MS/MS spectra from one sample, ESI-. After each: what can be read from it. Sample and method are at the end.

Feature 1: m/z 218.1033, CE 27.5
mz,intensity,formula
59.0138,2,C2H3O2- acetate or sugar cross-ring ion
71.0138,10,C3H3O2-
71.0502,17,C4H7O- from *C(C)(C)CO
88.0404,100,C3H6NO2-
99.0452,5,C5H7O2-
116.0721,3,C5H10NO2-
146.0823,48,C6H12NO3- from *NC(=O)C(O)C(C)(C)CO
218.1033,29,C9H16NO5- (precursor)
Annotation: Level 2: pantothenic acid | C9H17NO5 | [M-H]- | CC(C)(CO)C(O)C(=O)NCCC(=O)O Stereochemistry is not determined. (Organooxygen compounds).

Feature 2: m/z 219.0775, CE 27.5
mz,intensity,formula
59.0138,4,
61.9883,10,
88.0404,2,
130.0662,2,
146.0487,2,
157.0771,100,C10H9N2- (loss of CH2O3)
158.0807,3,
175.0876,3,
201.0671,4,C11H9N2O2- (loss of H2O)
219.0777,15,C11H11N2O3- (precursor)
Annotation: The ion is C11H11N2O3-.

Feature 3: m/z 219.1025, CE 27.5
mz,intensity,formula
59.0138,7,C2H3O2-
61.9882,7,
119.0504,5,C8H7O-
133.1022,5,C10H13- (loss of C3H2O3)
141.0710,3,
145.0658,8,C10H9O- (loss of C3H6O2)
157.0657,5,C11H9O- (loss of C2H6O2)
159.0816,25,C11H11O- (loss of C2H4O2)
160.0893,22,C11H12O-•
173.0969,10,C12H13O- (loss of CH2O2)
175.1127,100,C12H15O- (loss of CO2)
176.1161,5,
219.1026,38,C13H15O3- (precursor)
Annotation: The ion is C13H15O3-.

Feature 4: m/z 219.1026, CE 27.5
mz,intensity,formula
59.0138,4,
119.0502,5,C8H7O-
133.1024,5,C10H13- (loss of C3H2O3)
141.0709,5,C11H9- (loss of C2H6O3)
145.0658,9,C10H9O- (loss of C3H6O2)
157.0659,6,C11H9O- (loss of C2H6O2)
157.1020,3,
159.0815,28,C11H11O- (loss of C2H4O2)
160.0893,24,C11H12O-•
173.0970,8,C12H13O- (loss of CH2O2)
175.1127,100,C12H15O- (loss of CO2)
176.1162,4,
219.1026,30,C13H15O3- (precursor)
Annotation: The ion is C13H15O3-.

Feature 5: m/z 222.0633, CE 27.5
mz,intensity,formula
61.9883,5,
71.0138,2,
106.0663,2,
107.0364,3,
112.9882,4,
122.8943,5,
128.0354,6,C5H6NO3- (loss of C3H2N4)
134.0473,100,C5H4N5- (loss of C3H4O3)
135.0513,4,
141.8681,6,
146.0460,4,
146.8671,3,
148.8641,2,
149.0455,5,
151.0399,4,
176.8370,14,
222.0634,9,C8H8N5O3- (precursor)
Annotation: Ion C8H8N5O3-, likely [M-H]- of C8H9N5O3; structure open. Class: Imidazopyrimidines.
Possible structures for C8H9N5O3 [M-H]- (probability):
  3-(6-aminopurin-9-yl)-2-hydroxypropanoic acid, Nc1ncnc2c1ncn2CC(O)C(=O)O (0.39)
  not listed (0.61)

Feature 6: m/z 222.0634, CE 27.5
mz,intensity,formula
61.9883,8,
71.0139,3,
89.0243,2,
102.0560,2,
107.0363,3,
112.9881,6,
122.8944,4,
128.0354,4,
134.0473,100,C5H4N5- (loss of C3H4O3)
135.0517,4,
141.8682,8,
146.0462,4,
146.8668,8,
148.8638,7,
149.0456,8,
160.8421,2,
176.8369,21,
222.0620,10,C8H8N5O3- (precursor)
Annotation: Ion C8H8N5O3-, likely [M-H]- of C8H9N5O3; structure open. Class: Imidazopyrimidines.
Possible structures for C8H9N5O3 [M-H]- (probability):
  3-(6-aminopurin-9-yl)-2-hydroxypropanoic acid, Nc1ncnc2c1ncn2CC(O)C(=O)O (0.39)
  not listed (0.61)

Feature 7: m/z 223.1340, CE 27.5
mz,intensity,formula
59.0139,6,C2H3O2-
61.9882,2,
69.0344,6,C4H5O-
71.0501,2,C4H7O-
85.0656,1,C5H9O-
95.0505,1,
108.0584,1,
109.0659,1,C7H9O-
125.0977,1,
135.1180,1,
135.9409,1,
137.0962,1,
141.0924,1,C8H13O2- (loss of C5H6O)
149.0975,2,C10H13O- (loss of C3H6O2)
161.0460,1,
161.1335,2,C12H17- (loss of CH2O3)
167.1079,7,C10H15O2- (loss of C3H4O)
176.8380,1,
177.1284,1,C12H17O- (loss of CH2O2)
179.1077,3,C11H15O2- (loss of C2H4O)
179.1441,9,C12H19O- (loss of CO2)
195.1390,23,C12H19O2- (loss of CO)
205.1232,21,C13H17O2- (loss of H2O)
223.1339,100,C13H19O3- (precursor)
Annotation: The ion is C13H19O3-. Class: Fatty Acyls.

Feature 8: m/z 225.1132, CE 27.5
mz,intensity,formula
59.0137,2,
97.0295,10,C5H5O2-
99.0087,3,C4H3O3-
109.0659,5,C7H9O-
110.0375,4,
135.0818,2,
136.0532,2,
142.0272,4,
163.1129,11,C11H15O- (loss of CH2O3)
181.1234,32,C11H17O2- (loss of CO2)
182.1266,1,
207.1025,70,C12H15O3- (loss of H2O)
208.1057,3,
225.1131,100,C12H17O4- (precursor)
Annotation: Ion C12H17O4-, likely [M-H]- of C12H18O4; structure open.
Possible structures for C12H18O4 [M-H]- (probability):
  7-(2-hydroxy-5-oxocyclopenten-1-yl)heptanoic acid, O=C(O)CCCCCCC1=C(O)CCC1=O (0.17)
  6-(2-formyl-5-oxocyclopentyl)hexanoic acid, O=CC1CCC(=O)C1CCCCCC(=O)O (0.07)
  7-(4-hydroxy-5-oxocyclopenten-1-yl)heptanoic acid, O=C(O)CCCCCCC1=CCC(O)C1=O (0.03)
  not listed (0.73)

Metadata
Organism listed for the study: Sedum alfredii
Mass spectrometer: Q Exactive
Project: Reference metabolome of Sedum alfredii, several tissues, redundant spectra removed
